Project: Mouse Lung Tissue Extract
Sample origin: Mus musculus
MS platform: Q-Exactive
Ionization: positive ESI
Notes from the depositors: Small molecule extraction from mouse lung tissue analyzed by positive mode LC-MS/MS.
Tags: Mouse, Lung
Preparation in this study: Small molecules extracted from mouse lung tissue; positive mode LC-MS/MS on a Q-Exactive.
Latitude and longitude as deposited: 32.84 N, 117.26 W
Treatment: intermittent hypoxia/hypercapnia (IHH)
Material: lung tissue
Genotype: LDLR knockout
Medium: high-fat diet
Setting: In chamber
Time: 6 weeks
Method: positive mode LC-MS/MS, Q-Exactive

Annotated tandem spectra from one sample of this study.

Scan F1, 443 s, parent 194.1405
59.0612 23 C2H7N2+
70.0654 32 C4H8N+
83.0612 26 C4H7N2+
85.0762 48 C4H9N2+
97.0761 40 C5H9N2+ loss of C4H7N3
98.0725 23
109.0762 30 C6H9N2+ loss of C3H7N3
110.0713 71 C5H8N3+ loss of C4H8N2
111.0918 67 C6H11N2+ loss of C3H5N3
112.0871 100 C5H10N3+ loss of C4H6N2
122.0727 24
124.0873 29 C6H10N3+ loss of C3H6N2
135.0459 36
136.0889 93
137.1093 22
138.1032 28 C7H12N3+ loss of C2H4N2
149.0827 41 C7H9N4+ loss of C2H7N
151.0997 26
152.1203 27
153.1153 42
177.1135 49
194.1433 39
Annotation?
Composition C9H16N5+; not identified further.

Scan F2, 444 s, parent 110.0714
56.0499 1 C3H6N+ loss of C2H2N2
67.0293 1 C3H3N2+ loss of C2H5N
68.0498 11 C4H6N+ loss of CH2N2
69.0450 25 C3H5N2+ loss of C2H3N
70.0529 3
70.0654 13 C4H8N+ loss of CN2
71.0368 1
71.0606 1 C3H7N2+ loss of C2HN
81.0449 2 C4H5N2+ loss of CH3N
82.0528 1
82.0652 1
83.0605 6 C4H7N2+ loss of HCN
84.0807 1
87.0040 5
88.0042 13
89.0020 2
93.0447 3 C5H5N2+ loss of NH3
94.0651 1
95.0603 1
97.0096 9
98.0073 2
110.0714 100 C5H8N3+ precursor
Identity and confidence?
Composition C5H8N3+; not identified further.

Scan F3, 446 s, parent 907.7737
55.0547 34 C4H7+
57.0703 25 C4H9+
67.0546 57 C5H7+
69.0702 79 C5H9+
71.0862 17 C5H11+
79.0550 19 C6H7+
81.0700 86 C6H9+
83.0856 88 C6H11+
93.0698 33 C7H9+
95.0855 100 C7H11+
97.1013 59 C7H13+
107.0866 23 C8H11+
109.1014 53 C8H13+
111.1180 20 C8H15+
121.1015 36 C9H13+
123.1184 19
135.1171 47 C10H15+
149.1343 19
265.2558 17
603.5365 28
625.5140 33 C39H70NaO4+
626.5300 20 C41H70O4+•
What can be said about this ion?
Ion formula probably C57H104NaO6+.

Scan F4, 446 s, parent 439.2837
57.0344 3
57.0703 14 C4H9+
67.0550 1
71.0858 12 C5H11+
72.0897 1
81.0700 7 C6H9+
83.0856 5 C6H11+
85.1012 10 C6H13+
87.0441 13 C4H7O2+
95.0866 7 C7H11+
98.9842 21 H4O4P+
109.1025 4
123.1182 3
127.0156 14 C2H8O4P+
137.1343 1
155.0103 47 C3H8O5P+
183.0419 100 C5H12O5P+
184.0456 8
201.0554 5
313.2386 3
313.2727 68 C19H37O3+
314.2760 15
Annotation?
C21H44O7P+; most likely C21H43O7P as [M+H]+. No structure assigned. Class: Glycerophospholipids.
Candidates for C21H43O7P [M+H]+, with the chance of each: CCCCCCCCCCCCCCCC(=O)OCC(O)COP(=O)(O)OCC 62% | CCCCCCCCCCCCCCCC(=O)OCC(O)COP(=O)(OC)OC 7% | none of these 31%

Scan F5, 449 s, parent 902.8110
55.0547 19 C4H7+
57.0703 16 C4H9+
67.0551 33 C5H7+
69.0702 47 C5H9+
79.0545 10 C6H7+
81.0700 53 C6H9+
83.0856 44 C6H11+
93.0698 19 C7H9+
95.0855 60 C7H11+
97.1012 35 C7H13+
107.0856 13 C8H11+
109.1013 32 C8H13+
111.1170 15 C8H15+
121.1012 35 C9H13+
123.1170 11 C9H15+
135.1170 29 C10H15+
149.1325 14 C11H17+
183.0419 18
265.2563 17
339.2892 16 C21H39O3+
603.5344 100 C39H71O4+
604.5374 48
Annotation?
C57H108NO6+; most likely C57H104O6 as [M+NH4]+. No structure assigned.

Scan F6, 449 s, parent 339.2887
55.0547 20 C4H7+
57.0339 18 C3H5O+
57.0703 19 C4H9+
67.0546 18 C5H7+
69.0702 43 C5H9+
71.0862 8 C5H11+
79.0549 4 C6H7+
81.0701 34 C6H9+
83.0856 35 C6H11+
85.1017 5 C6H13+
93.0707 13 C7H9+
95.0854 30 C7H11+
97.0657 3 C6H9O+
97.1012 22 C7H13+
107.0867 13 C8H11+
109.1012 16 C8H13+
111.1181 8
121.1027 15
123.1175 4 C9H15+
135.1170 15 C10H15+
149.1344 8
339.2893 100 C21H39O3+ precursor
Which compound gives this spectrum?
Composition C21H39O3+; not identified further.

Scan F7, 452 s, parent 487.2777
55.0550 2
57.0342 2
57.0707 4
67.0551 4
69.0701 7 C5H9+
81.0700 8 C6H9+
83.0863 8 C6H11+
95.0856 9 C7H11+
97.0657 2
97.1022 5 C7H13+
107.0861 2
109.1024 4 C8H13+
111.1183 2
121.1026 6
135.1186 4
148.9975 100 C2H7NaO4P+
183.0440 2
223.0383 4
339.2890 26
340.2929 9
379.2857 2
487.2798 59 C23H45NaO7P+ precursor
Which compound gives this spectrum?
C23H45NaO7P+; most likely C23H45O7P as [M+Na]+. No structure assigned.
Candidates for C23H45O7P [M+Na]+, with the chance of each: CCCCCCCCC=CCCCCCCCC(=O)OCC(O)COP(=O)(O)OCC 44% | CCCCCCCCC=CCCCCCCCC(=O)OCC(O)COP(=O)(OC)OC 12% | CCCCCCCCC=CCCCCCCCC(=O)OC(CO)COP(=O)(O)OCC (in silico) 3% | none of these 41%

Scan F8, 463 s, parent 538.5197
56.0503 2
57.0707 1
60.0452 1
67.0550 1
69.0707 1
71.0864 1
81.0699 2
82.0653 4 C5H8N+
93.0706 1
95.0855 2
252.2681 8 C17H34N+
253.2715 2
256.2635 2
264.2681 100 C18H34N+
265.2715 23
266.2786 1
282.2784 12 C18H36NO+
283.2827 3
502.5063 1
520.5098 4 C34H66NO2+ loss of H2O
521.5140 2
Identity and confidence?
Level 3: Cer 18:1;O2/16:0 | C34H67NO3 | [M+H]+. Double-bond positions are not determined.

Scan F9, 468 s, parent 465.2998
55.0547 4
57.0339 4
57.0703 6
67.0545 6
69.0702 12
81.0700 10 C6H9+
83.0856 11 C6H11+
93.0699 4 C7H9+
95.0855 12 C7H11+
97.1012 7 C7H13+
98.9841 21 H4O4P+
109.1012 5 C8H13+
121.1013 6 C9H13+
127.0156 14 C2H8O4P+
135.1169 6 C10H15+
155.0104 46 C3H8O5P+
183.0419 100 C5H12O5P+
184.0453 6
201.0523 6 C5H14O6P+
339.2892 55 C21H39O3+
340.2925 15
447.3452 3
Which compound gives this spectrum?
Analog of LPA 18:1; mass difference +28.0313, +C2H4. (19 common, 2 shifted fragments) Formula C23H45O7P, [M+H]+. The link is tentative.
